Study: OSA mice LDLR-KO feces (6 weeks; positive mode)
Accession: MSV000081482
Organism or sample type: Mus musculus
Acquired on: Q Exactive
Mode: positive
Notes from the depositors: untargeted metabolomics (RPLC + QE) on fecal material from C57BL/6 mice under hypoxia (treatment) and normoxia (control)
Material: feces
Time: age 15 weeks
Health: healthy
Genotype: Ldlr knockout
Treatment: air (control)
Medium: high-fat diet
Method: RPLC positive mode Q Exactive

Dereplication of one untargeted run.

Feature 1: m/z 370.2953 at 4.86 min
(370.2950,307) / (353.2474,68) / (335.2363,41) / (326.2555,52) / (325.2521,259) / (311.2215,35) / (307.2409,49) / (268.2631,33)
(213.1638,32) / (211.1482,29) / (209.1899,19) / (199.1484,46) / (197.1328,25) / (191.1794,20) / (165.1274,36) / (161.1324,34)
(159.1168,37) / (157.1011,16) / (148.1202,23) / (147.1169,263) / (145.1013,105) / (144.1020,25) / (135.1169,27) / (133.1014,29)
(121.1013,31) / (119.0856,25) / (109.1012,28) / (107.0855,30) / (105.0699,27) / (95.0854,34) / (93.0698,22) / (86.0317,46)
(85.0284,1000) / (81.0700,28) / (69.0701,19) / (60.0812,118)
Level 3: CAR 14:1 | C21H39NO4 | [M+H]+.
Peak formulas, by exact mass: 370.2950 = C21H40NO4+ precursor; 199.1484 = C15H19+; 147.1169 = C11H15+; 145.1013 = C11H13+; 85.0284 = C4H5O2+; 60.0812 = C3H10N+

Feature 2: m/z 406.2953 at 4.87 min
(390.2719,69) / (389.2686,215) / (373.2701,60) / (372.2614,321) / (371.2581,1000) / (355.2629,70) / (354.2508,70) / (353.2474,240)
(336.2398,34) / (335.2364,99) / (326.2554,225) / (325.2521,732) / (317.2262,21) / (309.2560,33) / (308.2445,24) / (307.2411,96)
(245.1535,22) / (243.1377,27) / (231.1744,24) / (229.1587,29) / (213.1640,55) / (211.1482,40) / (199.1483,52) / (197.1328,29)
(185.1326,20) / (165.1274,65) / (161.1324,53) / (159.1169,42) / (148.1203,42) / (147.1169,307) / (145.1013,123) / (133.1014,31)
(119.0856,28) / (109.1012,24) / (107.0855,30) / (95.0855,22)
Likely formula C24H36O4 ([M+NH4]+, ion C24H40NO4+). (p = 0.98).
Peak formulas, by exact mass: 389.2686 = C24H37O4+ (NH3 lost); 371.2581 = C24H35O3+ (H2O + NH3 lost); 353.2474 = C24H33O2+ (2 H2O + NH3 lost); 335.2364 = C24H31O+ (H9NO3 lost); 325.2521 = C23H33O+ (CH7NO3 lost); 307.2411 = C23H31+ (CH9NO4 lost); 213.1640 = C16H21+; 199.1483 = C15H19+; 165.1274 = C11H17O+; 161.1324 = C12H17+; 159.1169 = C12H15+; 147.1169 = C11H15+; 145.1013 = C11H13+
Chance of each structure for C24H36O4 [M+NH4]+: 3,12-Diketocholanic acid, CC(CCC(=O)O)C1CCC2C3CCC4CC(=O)CCC4(C)C3CC(=O)C12C (0.45); 3,7-Diketocholanic acid, CC(CCC(=O)O)C1CCC2C3C(=O)CC4CC(=O)CCC4(C)C3CCC12C (0.07); none of these (0.48)

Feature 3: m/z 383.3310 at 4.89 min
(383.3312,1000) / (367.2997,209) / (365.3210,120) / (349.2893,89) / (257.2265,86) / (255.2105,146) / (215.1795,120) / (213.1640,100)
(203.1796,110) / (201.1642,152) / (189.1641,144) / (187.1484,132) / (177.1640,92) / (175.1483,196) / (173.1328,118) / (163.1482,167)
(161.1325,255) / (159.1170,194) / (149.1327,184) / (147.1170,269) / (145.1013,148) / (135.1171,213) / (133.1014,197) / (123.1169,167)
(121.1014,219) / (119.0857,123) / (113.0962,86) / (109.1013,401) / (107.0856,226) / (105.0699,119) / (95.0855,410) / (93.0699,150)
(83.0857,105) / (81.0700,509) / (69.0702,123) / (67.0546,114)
Ion formula C27H43O+; adduct and structure open. (p = 0.99).
Peak formulas, by exact mass: 383.3312 = C27H43O+ precursor; 367.2997 = C26H39O+ (CH4 lost); 365.3210 = C27H41+ (H2O lost); 349.2893 = C26H37+ (CH6O lost); 257.2265 = C19H29+; 255.2105 = C19H27+; 215.1795 = C16H23+; 213.1640 = C16H21+; 203.1796 = C15H23+; 201.1642 = C15H21+; 189.1641 = C14H21+; 187.1484 = C14H19+; 177.1640 = C13H21+; 175.1483 = C13H19+; 173.1328 = C13H17+; 163.1482 = C12H19+; 161.1325 = C12H17+; 159.1170 = C12H15+; 149.1327 = C11H17+; 147.1170 = C11H15+; 145.1013 = C11H13+; 135.1171 = C10H15+; 133.1014 = C10H13+; 123.1169 = C9H15+; 121.1014 = C9H13+; 119.0857 = C9H11+; 113.0962 = C7H13O+; 109.1013 = C8H13+; 107.0856 = C8H11+; 105.0699 = C8H9+; 95.0855 = C7H11+; 93.0699 = C7H9+; 83.0857 = C6H11+; 81.0700 = C6H9+; 69.0702 = C5H9+; 67.0546 = C5H7+
Chance of each structure: CC(CO)CC=CC(C)C1CCC2C3=CC=C4CCCCC4(C)C3CCC21C as [M+H]+ (0.28); 24-oxocholesterol (LMST01010133), CC(C)C(=O)CCC(C)C1CCC2C3CC=C4CC(O)CCC4(C)C3CCC12C as [M+H-H2O]+ (0.07); cholest-5-en-23-yn-3beta-ol, CC(C)C#CCC(C)C1CCC2C3CC=C4CC(O)CCC4(C)C3CCC12C as [M+H]+ (0.03); C=C(C)C(=O)CCC(C)C1CCC2C3CC=C4CCCCC4(C)C3CCC12C as [M+H]+ (in silico) (0.03); none of these (0.59)

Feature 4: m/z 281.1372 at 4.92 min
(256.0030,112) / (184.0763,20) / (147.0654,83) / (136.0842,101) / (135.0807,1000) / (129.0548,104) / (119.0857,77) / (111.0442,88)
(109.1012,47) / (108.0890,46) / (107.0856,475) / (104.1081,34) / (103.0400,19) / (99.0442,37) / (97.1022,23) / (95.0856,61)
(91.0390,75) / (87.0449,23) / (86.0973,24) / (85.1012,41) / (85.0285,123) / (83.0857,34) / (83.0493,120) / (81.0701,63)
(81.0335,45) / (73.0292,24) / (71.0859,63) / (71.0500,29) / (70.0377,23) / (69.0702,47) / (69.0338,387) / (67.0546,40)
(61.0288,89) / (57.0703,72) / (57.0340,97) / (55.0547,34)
Ion formula C15H21O5+; adduct and structure open. (p = 1.00).
Peak formulas, by exact mass: 147.0654 = C6H11O4+; 135.0807 = C9H11O+; 129.0548 = C6H9O3+; 119.0857 = C9H11+; 111.0442 = C6H7O2+; 109.1012 = C8H13+; 107.0856 = C8H11+; 95.0856 = C7H11+; 91.0390 = C3H7O3+; 85.1012 = C6H13+; 85.0285 = C4H5O2+; 83.0493 = C5H7O+; 81.0701 = C6H9+; 81.0335 = C5H5O+; 71.0859 = C5H11+; 69.0702 = C5H9+; 69.0338 = C4H5O+; 61.0288 = C2H5O2+; 57.0703 = C4H9+; 57.0340 = C3H5O+
Chance of each structure for C15H22O6 [M+H-H2O]+: Cc1ccc(C2OC(CO)C(O)C(C(O)CO)O2)cc1C (0.27); Cc1ccc(C2OCC(O)C(C(O)C(O)CO)O2)cc1C (0.09); Cc1ccc(C2OCC(O)C(C(O)C(O)CO)O2)c(C)c1 (0.07); none of these (0.57)

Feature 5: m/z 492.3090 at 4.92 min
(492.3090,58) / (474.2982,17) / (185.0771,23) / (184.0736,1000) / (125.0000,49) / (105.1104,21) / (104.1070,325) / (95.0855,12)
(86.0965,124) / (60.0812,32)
LPC 16:2, C24H46NO7P, [M+H]+; lysophosphatidylcholine by its class-specific fragments.
Peak formulas, by exact mass: 492.3090 = C24H47NO7P+ precursor; 184.0736 = C5H15NO4P+; 125.0000 = C2H6O4P+; 104.1070 = C5H14NO+; 86.0965 = C5H12N+

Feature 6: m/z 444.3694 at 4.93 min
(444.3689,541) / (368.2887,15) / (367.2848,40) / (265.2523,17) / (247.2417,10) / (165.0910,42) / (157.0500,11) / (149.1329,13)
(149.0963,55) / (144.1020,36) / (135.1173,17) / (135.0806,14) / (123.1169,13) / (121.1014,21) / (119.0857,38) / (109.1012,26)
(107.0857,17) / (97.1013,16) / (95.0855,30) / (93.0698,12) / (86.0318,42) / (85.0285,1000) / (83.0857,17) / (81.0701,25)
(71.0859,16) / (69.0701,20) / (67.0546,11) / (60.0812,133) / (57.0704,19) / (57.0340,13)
Lipid: CAR 18:0;O (C25H49NO5, [M+H]+). The places of the oxygens and of any double bond are not determined.
Peak formulas, by exact mass: 444.3689 = C25H50NO5+ precursor; 367.2848 = C22H39O4+ (C3H11NO lost); 165.0910 = C10H13O2+; 149.0963 = C10H13O+; 85.0285 = C4H5O2+; 60.0812 = C3H10N+

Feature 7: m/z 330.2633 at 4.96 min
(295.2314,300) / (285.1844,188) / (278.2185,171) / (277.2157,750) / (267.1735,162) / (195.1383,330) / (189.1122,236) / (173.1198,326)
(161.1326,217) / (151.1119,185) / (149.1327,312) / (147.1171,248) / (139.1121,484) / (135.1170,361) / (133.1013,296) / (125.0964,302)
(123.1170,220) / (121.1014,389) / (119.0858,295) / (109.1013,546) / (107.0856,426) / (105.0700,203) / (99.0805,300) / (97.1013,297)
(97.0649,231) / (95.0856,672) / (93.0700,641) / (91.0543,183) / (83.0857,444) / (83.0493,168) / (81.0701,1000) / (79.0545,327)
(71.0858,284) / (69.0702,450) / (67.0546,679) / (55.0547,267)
Ion formula C18H36NO4+; adduct and structure open. (p = 1.00).
Peak formulas, by exact mass: 277.2157 = C18H29O2+ (2 H2O + NH3 lost); 189.1122 = C9H17O4+; 173.1198 = C12H15N+•; 161.1326 = C12H17+; 151.1119 = C10H15O+; 149.1327 = C11H17+; 147.1171 = C11H15+; 139.1121 = C9H15O+; 135.1170 = C10H15+; 133.1013 = C10H13+; 125.0964 = C8H13O+; 123.1170 = C9H15+; 121.1014 = C9H13+; 119.0858 = C9H11+; 109.1013 = C8H13+; 107.0856 = C8H11+; 105.0700 = C8H9+; 99.0805 = C6H11O+; 97.1013 = C7H13+; 97.0649 = C6H9O+; 95.0856 = C7H11+; 93.0700 = C7H9+; 91.0543 = C7H7+; 83.0857 = C6H11+; 83.0493 = C5H7O+; 81.0701 = C6H9+; 79.0545 = C6H7+; 71.0858 = C5H11+; 69.0702 = C5H9+; 67.0546 = C5H7+; 55.0547 = C4H7+

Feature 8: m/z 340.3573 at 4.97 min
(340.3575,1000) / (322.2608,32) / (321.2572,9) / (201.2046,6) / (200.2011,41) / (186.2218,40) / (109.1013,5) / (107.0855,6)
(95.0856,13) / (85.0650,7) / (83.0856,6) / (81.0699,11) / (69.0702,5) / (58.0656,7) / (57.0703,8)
Ion formula C22H46NO+; adduct and structure open. (p = 0.92).
Peak formulas, by exact mass: 340.3575 = C22H46NO+ precursor; 200.2011 = C12H26NO+; 186.2218 = C12H28N+; 109.1013 = C8H13+; 107.0855 = C8H11+; 95.0856 = C7H11+; 85.0650 = C5H9O+; 83.0856 = C6H11+; 81.0699 = C6H9+; 69.0702 = C5H9+; 58.0656 = C3H8N+; 57.0703 = C4H9+
Chance of each structure for C22H46NO [M]+: CCCCCCCCCC[N+](C)(C)CCCCCCCCC(C)=O (in silico) (0.12); none of these (0.88)

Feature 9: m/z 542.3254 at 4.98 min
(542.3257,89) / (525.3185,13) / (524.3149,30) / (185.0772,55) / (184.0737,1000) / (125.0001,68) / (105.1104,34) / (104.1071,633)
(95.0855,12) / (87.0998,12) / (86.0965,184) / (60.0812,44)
lysophosphatidylcholine; LPC 20:5; C28H48NO7P; [M+H]+.
Peak formulas, by exact mass: 542.3257 = C28H49NO7P+ precursor; 184.0737 = C5H15NO4P+; 125.0001 = C2H6O4P+; 104.1071 = C5H14NO+; 86.0965 = C5H12N+; 60.0812 = C3H10N+

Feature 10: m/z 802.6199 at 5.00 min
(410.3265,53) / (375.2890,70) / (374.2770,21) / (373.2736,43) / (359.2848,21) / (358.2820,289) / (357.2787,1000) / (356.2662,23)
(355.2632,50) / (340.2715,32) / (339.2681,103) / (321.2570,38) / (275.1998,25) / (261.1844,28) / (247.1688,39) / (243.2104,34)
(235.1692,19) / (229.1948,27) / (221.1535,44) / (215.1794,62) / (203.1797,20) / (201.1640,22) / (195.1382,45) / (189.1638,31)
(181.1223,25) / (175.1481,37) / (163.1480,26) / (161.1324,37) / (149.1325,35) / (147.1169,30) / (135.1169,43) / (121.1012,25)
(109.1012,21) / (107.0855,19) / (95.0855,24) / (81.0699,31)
Ion formula C48H84NO8+; adduct and structure open. Another ion of the same compound would help confirm this. (p = 0.98).
Peak formulas, by exact mass: 410.3265 = C24H44NO4+; 375.2890 = C24H39O3+; 373.2736 = C24H37O3+; 357.2787 = C24H37O2+; 355.2632 = C24H35O2+; 339.2681 = C24H35O+; 221.1535 = C14H21O2+; 215.1794 = C16H23+; 195.1382 = C12H19O2+; 135.1169 = C10H15+

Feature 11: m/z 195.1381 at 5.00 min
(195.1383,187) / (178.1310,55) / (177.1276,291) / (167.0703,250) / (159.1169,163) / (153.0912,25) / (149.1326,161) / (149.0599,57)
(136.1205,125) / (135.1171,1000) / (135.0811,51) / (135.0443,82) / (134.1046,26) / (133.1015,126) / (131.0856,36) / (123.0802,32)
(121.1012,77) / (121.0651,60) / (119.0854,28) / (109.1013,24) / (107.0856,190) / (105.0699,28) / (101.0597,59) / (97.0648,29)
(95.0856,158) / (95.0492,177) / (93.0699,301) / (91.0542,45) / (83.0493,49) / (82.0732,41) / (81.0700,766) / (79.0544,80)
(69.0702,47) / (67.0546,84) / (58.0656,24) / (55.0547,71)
Ion formula C12H19O2+; adduct and structure open. Class: Lactones. (p = 1.00).
Peak formulas, by exact mass: 195.1383 = C12H19O2+ precursor; 177.1276 = C12H17O+ (H2O lost); 159.1169 = C12H15+ (2 H2O lost); 149.1326 = C11H17+ (CH2O2 lost); 135.1171 = C10H15+ (C2H4O2 lost); 135.0811 = C9H11O+ (C3H8O lost); 133.1015 = C10H13+ (C2H6O2 lost); 121.1012 = C9H13+ (C3H6O2 lost); 121.0651 = C8H9O+ (C4H10O lost); 107.0856 = C8H11+ (C4H8O2 lost); 101.0597 = C5H9O2+ (C7H10 lost); 95.0856 = C7H11+; 95.0492 = C6H7O+; 93.0699 = C7H9+; 91.0542 = C7H7+; 83.0493 = C5H7O+; 81.0700 = C6H9+; 79.0544 = C6H7+; 69.0702 = C5H9+; 67.0546 = C5H7+; 55.0547 = C4H7+

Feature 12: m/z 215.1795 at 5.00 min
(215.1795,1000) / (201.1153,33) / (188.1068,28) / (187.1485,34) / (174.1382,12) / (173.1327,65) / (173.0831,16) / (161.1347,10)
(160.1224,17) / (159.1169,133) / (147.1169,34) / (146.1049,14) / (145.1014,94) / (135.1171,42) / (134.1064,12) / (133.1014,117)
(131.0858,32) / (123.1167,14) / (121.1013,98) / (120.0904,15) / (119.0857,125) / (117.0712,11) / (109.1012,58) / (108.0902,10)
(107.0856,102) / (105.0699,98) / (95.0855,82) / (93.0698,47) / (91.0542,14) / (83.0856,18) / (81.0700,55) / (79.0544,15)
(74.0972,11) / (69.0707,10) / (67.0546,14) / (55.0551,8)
Ion formula C16H23+; adduct and structure open. May be an in-source fragment. (p = 1.00).
Peak formulas, by exact mass: 215.1795 = C16H23+ precursor; 187.1485 = C14H19+ (C2H4 lost); 173.1327 = C13H17+ (C3H6 lost); 159.1169 = C12H15+ (C4H8 lost); 147.1169 = C11H15+ (C5H8 lost); 145.1014 = C11H13+ (C5H10 lost); 135.1171 = C10H15+ (C6H8 lost); 133.1014 = C10H13+ (C6H10 lost); 131.0858 = C10H11+ (C6H12 lost); 123.1167 = C9H15+ (C7H8 lost); 121.1013 = C9H13+ (C7H10 lost); 119.0857 = C9H11+ (C7H12 lost); 117.0712 = C9H9+ (C7H14 lost); 109.1012 = C8H13+; 107.0856 = C8H11+; 105.0699 = C8H9+; 95.0855 = C7H11+; 93.0698 = C7H9+; 91.0542 = C7H7+; 83.0856 = C6H11+; 81.0700 = C6H9+; 79.0544 = C6H7+; 69.0707 = C5H9+; 67.0546 = C5H7+; 55.0551 = C4H7+
